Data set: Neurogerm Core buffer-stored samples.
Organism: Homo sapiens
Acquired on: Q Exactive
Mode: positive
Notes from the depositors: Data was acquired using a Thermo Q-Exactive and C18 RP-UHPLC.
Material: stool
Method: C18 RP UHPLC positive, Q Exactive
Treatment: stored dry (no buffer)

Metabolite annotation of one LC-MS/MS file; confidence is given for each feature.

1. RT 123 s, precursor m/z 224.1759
84.0809 10 C5H10N+
86.0964 5 C5H12N+
109.0760 100 C6H9N2+
110.0600 8 C6H8NO+
121.0647 5 C8H9O+
126.1025 46 C6H12N3+
144.0808 12
151.0754 4
155.9746 13
156.9825 4
161.0957 5
164.0705 5
165.0546 21
177.9563 8
178.0499 4
178.0853 7
179.1186 6 C10H15N2O+
183.0780 7
200.9722 11
206.0800 8
206.1655 11 C12H20N3+
207.1141 8
211.0716 14
224.1759 72 C12H22N3O+ precursor
ID: C12H22N3O+; most likely C12H21N3O as [M+H]+. No structure assigned. (p = 0.93)

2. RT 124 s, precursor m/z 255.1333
70.0654 4 C4H8N+
84.0808 98 C5H10N+
85.0648 5 C5H9O+
86.0965 8 C5H12N+
120.0811 4 C8H10N+
126.0550 9 C6H8NO2+
130.0862 55 C6H12NO2+
138.0549 5 C7H8NO2+
150.0911 10 C9H12NO+
166.0864 16 C9H12NO2+
168.1024 6 C9H14NO2+
192.1017 100 C11H14NO2+
193.1051 6
208.0965 5 C11H14NO3+
209.1284 7 C11H17N2O2+
210.1124 9 C11H16NO3+
213.1233 12 C10H17N2O3+
220.1698 7
238.1065 7 C12H16NO4+
238.1799 15
255.1338 34 C12H19N2O4+ precursor
ID: C12H19N2O4+; most likely C12H18N2O4 as [M+H]+. No structure assigned. Class: Carboxylic acids and derivatives. (p = 0.94).
Structure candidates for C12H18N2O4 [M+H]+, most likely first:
  Pyridosine, Cc1cc(=O)c(O)cn1CCCCC(N)C(=O)O 0.27
  6-(2-acetyl-3-hydroxypyrrol-1-yl)-2-aminohexanoic acid, CC(=O)c1c(O)ccn1CCCCC(N)C(=O)O 0.03
  other 0.70

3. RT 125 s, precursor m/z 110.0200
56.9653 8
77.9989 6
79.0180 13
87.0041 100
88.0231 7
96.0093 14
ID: Unknown.

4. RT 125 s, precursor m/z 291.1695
69.0702 9 C5H9+
70.0654 35 C4H8N+
72.0811 15 C4H10N+
80.0497 19 C5H6N+
81.0338 6 C5H5O+
84.0447 3 C4H6NO+
84.0809 33 C5H10N+
86.0965 29 C5H12N+
97.0649 6 C6H9O+
98.0601 3 C5H8NO+
110.0712 3
114.0550 21 C5H8NO2+
116.0707 37 C5H10NO2+
120.0805 13 C8H10N+
124.0755 6 C7H10NO+
129.1025 9 C6H13N2O+
130.0864 3 C6H12NO2+
132.0843 15
132.1021 9 C6H14NO2+
136.0760 3 C8H10NO+
160.0755 8 C10H10NO+
166.1225 6 C10H16NO+
190.0979 9 C12H14O2+•
194.0792 12
202.0863 7 C12H12NO2+
212.1282 3 C11H18NO3+
230.1181 3 C14H16NO2+
245.0799 3
246.1496 7 C15H20NO2+
256.1324 3 C16H18NO2+
272.1274 3
273.1248 8
273.1585 4 C16H21N2O2+
274.1074 11
274.1434 17 C16H20NO3+
291.1711 100 C16H23N2O3+ precursor
ID: C16H23N2O3+; most likely C16H23N2O3 as [M]+. No structure assigned. (p = 0.80).
Structure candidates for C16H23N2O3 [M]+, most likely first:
  O=C(O)C1CCCN1C(=O)CCCCC[n+]1ccccc1 (in silico) 0.22
  other 0.78

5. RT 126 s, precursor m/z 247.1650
56.0500 6 C3H6N+
58.0656 5 C3H8N+
62.0604 5 C2H8NO+
74.0603 59 C3H8NO+
84.0445 9 C4H6NO+
84.0808 6 C5H10N+
86.0965 62 C5H12N+
96.0441 7 C5H6NO+
107.0491 20 C7H7O+
146.1176 100 C7H16NO2+
160.0759 9
169.1336 4 C9H17N2O+
174.0912 9
187.1441 24 C9H19N2O2+
202.0862 80
229.1549 4 C11H21N2O3+
247.1666 12 C11H23N2O4+ precursor
ID: C11H23N2O4+; most likely C11H22N2O4 as [M+H]+. No structure assigned. (p = 0.97)

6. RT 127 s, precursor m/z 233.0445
84.0808 5
86.0964 7
91.0542 9
115.0542 11 C9H7+
120.0805 4
121.0648 4
133.0647 11 C9H9O+
147.0441 31 C9H7O2+
161.0597 100 C10H9O2+
162.0634 7
163.0390 6 C9H7O3+
187.0386 15 C11H7O3+
191.0338 53 C10H7O4+
215.0338 6 C12H7O4+
233.0443 17 C12H9O5+ precursor
ID: Ion formula C12H9O5+; adduct and structure open. (p = 0.99)

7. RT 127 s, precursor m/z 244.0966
70.0654 4 C4H8N+
79.0544 4 C6H7+
84.0809 3
86.0964 8
96.0443 63 C5H6NO+
103.0542 42 C8H7+
107.0491 24 C7H7O+
131.0491 52 C9H7O+
132.0524 3
149.0596 8 C9H9O2+
198.1123 3
244.0967 100 C14H14NO3+ precursor
ID: Ion formula C14H14NO3+; adduct and structure open. (p = 0.94).
Structure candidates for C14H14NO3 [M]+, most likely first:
  2-(3-hydroxypyridin-1-ium-1-yl)-3-phenylpropanoate, O=C(O)C(Cc1ccccc1)[n+]1cccc(O)c1 0.30
  other 0.70

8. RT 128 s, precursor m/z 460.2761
70.0653 5 C4H8N+
72.0810 15 C4H10N+
84.0808 8 C5H10N+
86.0965 100 C5H12N+
129.1021 6 C6H13N2O+
157.1334 12 C8H17N2O+
159.1128 44 C7H15N2O2+
161.0921 8 C6H13N2O3+
185.1284 24 C9H17N2O2+
187.1075 40 C8H15N2O3+
201.1234 6 C9H17N2O3+
230.0774 6 C8H12N3O5+
255.1698 4 C13H23N2O3+
274.1759 10 C12H24N3O4+
300.1909 17 C14H26N3O4+
371.2293 6 C17H31N4O5+
ID: C20H38N5O7+; most likely C20H37N5O7 as [M+H]+. No structure assigned. (p = 0.95).
Structure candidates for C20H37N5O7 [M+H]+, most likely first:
  CCC(C)C(NC(=O)C(NC(=O)C(N)CO)C(C)C)C(=O)NC(C)C(=O)NC(C)C(=O)O (in silico) 0.11
  other 0.89

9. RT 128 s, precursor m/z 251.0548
70.0654 5
72.0811 6
84.0809 8
86.0965 15
91.0543 4 C7H7+
115.0541 6 C9H7+
120.0808 9
129.1019 5
133.0646 8 C9H9O+
143.0492 8 C10H7O+
147.0440 28 C9H7O2+
150.0259 5
161.0597 98 C10H9O2+
162.0634 5
165.0546 8 C9H9O3+
185.0121 7
187.0387 15 C11H7O3+
191.0338 52 C10H7O4+
204.0999 6
205.0496 5 C11H9O4+
207.0652 10 C11H11O4+
215.0336 7 C12H7O4+
233.0444 100 C12H9O5+
234.0477 6
ID: C12H11O6+ fits the precursor and fragments; [M+H]+ of C12H10O6. Structure not assigned.

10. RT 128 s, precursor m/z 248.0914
62.0605 6 C2H8NO+
70.0654 5 C4H8N+
74.0602 5 C3H8NO+
84.0808 6 C5H10N+
86.0965 7
96.0443 8 C5H6NO+
107.0491 25 C7H7O+
146.1174 7
160.0756 11 C10H10NO+
174.0913 11 C11H12NO+
202.0862 100 C12H12NO2+
203.0895 7
204.1499 4
216.0889 5
230.1751 5
248.0912 14 C13H14NO4+ precursor
ID: Best ion formula, uncertain: C13H14NO4+. (p = 0.78)

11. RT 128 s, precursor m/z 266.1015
69.0701 7 C5H9+
70.0653 28 C4H8N+
72.0809 9 C4H10N+
84.0444 11 C4H6NO+
84.0808 31 C5H10N+
86.0965 59 C5H12N+
103.0574 7
107.0490 7 C7H7O+
110.0712 8
115.0366 11
116.0704 12 C5H10NO2+
120.0809 15 C8H10N+
122.0708 7
129.1022 18
146.0604 7 C9H8NO+
161.0596 32 C10H9O2+
165.0546 12 C9H9O3+
167.0488 11 C12H7O+
171.0811 11 C12H11O+
175.0366 7
177.0547 10 C10H9O3+
185.0598 39 C12H9O2+
189.0543 24 C11H9O3+
189.0911 7 C12H13O2+
203.0701 85 C12H11O3+
206.0810 9 C11H12NO3+
213.0542 18 C13H9O3+
213.0900 20
220.0956 15 C12H14NO3+
230.1177 8
231.0651 100 C13H11O4+
231.0993 19
248.0910 25 C13H14NO4+
248.1277 17
249.1120 7
266.1017 52 C13H16NO5+ precursor
ID: Ion formula C13H16NO5+; adduct and structure open. (p = 1.00)

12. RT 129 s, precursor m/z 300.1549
70.0654 14 C4H8N+
71.0494 4 C4H7O+
72.0810 9 C4H10N+
84.0445 6 C4H6NO+
84.0809 24 C5H10N+
86.0965 37 C5H12N+
89.0597 5 C4H9O2+
116.0705 4 C5H10NO2+
120.0809 8 C8H10N+
129.1024 6 C6H13N2O+
130.0863 18 C6H12NO2+
132.1019 10 C6H14NO2+
140.1071 9 C8H14NO+
142.0865 7 C7H12NO2+
147.0437 5 C9H7O2+
184.1081 100 C8H14N3O2+
185.1287 9 C9H17N2O2+
191.0346 5
203.1391 11 C9H19N2O3+
230.1135 26 C9H16N3O4+
254.1502 16 C12H20N3O3+
255.0652 12
282.1118 8
300.1576 6 C13H22N3O5+ precursor
ID: Best ion formula, uncertain: C13H22N3O5+. (p = 0.59)

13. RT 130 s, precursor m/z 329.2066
70.0654 62 C4H8N+
72.0810 19 C4H10N+
81.0337 4 C5H5O+
84.0808 18 C5H10N+
86.0965 33 C5H12N+
101.0597 11 C5H9O2+
107.0492 4 C7H7O+
110.0714 4
116.0705 14 C5H10NO2+
120.0808 5 C8H10N+
123.0442 5 C7H7O2+
129.1024 7 C6H13N2O+
130.0863 4 C6H12NO2+
154.0865 6 C8H12NO2+
170.1175 100 C9H16NO2+
171.1213 5
215.1387 14 C10H19N2O3+
229.1543 11 C11H21N2O3+
311.1980 5 C16H27N2O4+
329.2066 59 C16H29N2O5+ precursor
ID: C16H29N2O5+; most likely C16H28N2O5 as [M+H]+. No structure assigned. (p = 0.87)

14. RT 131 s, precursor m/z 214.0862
86.0965 7
142.1227 6
154.0651 43 C11H8N+
159.1492 9
168.0808 100 C12H10N+
169.0871 9
170.0965 6 C12H12N+
172.0755 7 C11H10NO+
196.0757 10 C13H10NO+
214.0866 24 C13H12NO2+ precursor
ID: C13H12NO2+; most likely C13H11NO2 as [M+H]+. No structure assigned. (p = 0.92).
Structure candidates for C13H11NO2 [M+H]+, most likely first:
  5-(1H-indol-3-yl)penta-2,4-dienoic acid, O=C(O)C=CC=Cc1c[nH]c2ccccc12 0.07
  2-(3H-pyrrolo[1,2-a]indol-3-yl)acetic acid, O=C(O)CC1C=Cn2c1cc1ccccc12 0.05
  other 0.88

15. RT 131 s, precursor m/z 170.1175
57.0703 16 C4H9+
58.0655 5 C3H8N+
69.0338 10 C4H5O+
72.0446 14 C3H6NO+
83.0857 5 C6H11+
85.0648 22 C5H9O+
86.0601 100 C4H8NO+
88.9525 8
89.0709 20
148.0184 4
170.1174 17 C9H16NO2+ precursor
ID: C9H16NO2+; most likely C9H15NO2 as [M+H]+. No structure assigned. (p = 0.93).
Structure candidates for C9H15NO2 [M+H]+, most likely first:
  1-pentanoylpyrrolidin-2-one, CCCCC(=O)N1CCCC1=O 0.09
  N-(2-methylprop-2-enoyl)pentanamide, C=C(C)C(=O)NC(=O)CCCC 0.07
  1-(3-methylbutanoyl)pyrrolidin-2-one, CC(C)CC(=O)N1CCCC1=O 0.07
  C=C(C)C(=O)NC(=O)CC(C)C (in silico) 0.05
  other 0.72

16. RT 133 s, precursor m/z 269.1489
70.0654 3 C4H8N+
72.0810 3 C4H10N+
84.0808 8 C5H10N+
86.0965 6 C5H12N+
110.0714 2
120.0809 5 C8H10N+
124.0757 2 C7H10NO+
129.1018 2 C6H13N2O+
149.1071 6 C9H13N2+
153.0659 2 C7H9N2O2+
161.1074 7 C10H13N2+
164.0706 23 C9H10NO2+
177.1027 3 C10H13N2O+
177.1386 2 C11H17N2+
179.1177 3 C10H15N2O+
187.1232 11 C12H15N2+
195.1127 8 C10H15N2O2+
197.1285 3 C10H17N2O2+
205.1337 46 C12H17N2O+
206.0812 2 C11H12NO3+
206.1366 4
209.0809 8 C11H13O4+
209.1284 4 C11H17N2O2+
215.1185 7 C13H15N2O+
223.1448 2 C12H19N2O2+
224.0920 5 C11H14NO4+
233.1286 40 C13H17N2O2+
234.1328 2
251.1392 37 C13H19N2O3+
252.1427 3
269.1496 100 C13H21N2O4+ precursor
ID: C13H21N2O4+; most likely C13H20N2O4 as [M+H]+. No structure assigned. (p = 0.74)

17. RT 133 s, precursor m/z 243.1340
70.0654 6 C4H8N+
72.0810 4 C4H10N+
84.0444 60 C4H6NO+
84.0808 7 C5H10N+
86.0965 100 C5H12N+
98.0600 6 C5H8NO+
120.0807 4 C8H10N+
126.0548 5 C6H8NO2+
129.0658 7 C5H9N2O2+
132.1018 63 C6H14NO2+
141.0658 7 C6H9N2O2+
197.1283 54 C10H17N2O2+
243.1337 9 C11H19N2O4+ precursor
ID: Ion formula C11H19N2O4+; adduct and structure open. (p = 1.00)

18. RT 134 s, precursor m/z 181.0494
111.0440 33 C6H7O2+
138.0913 10
139.0389 100 C7H7O3+
140.0422 5
163.0389 12 C9H7O3+
ID: Ion formula C9H9O4+; adduct and structure open. (p = 1.00)
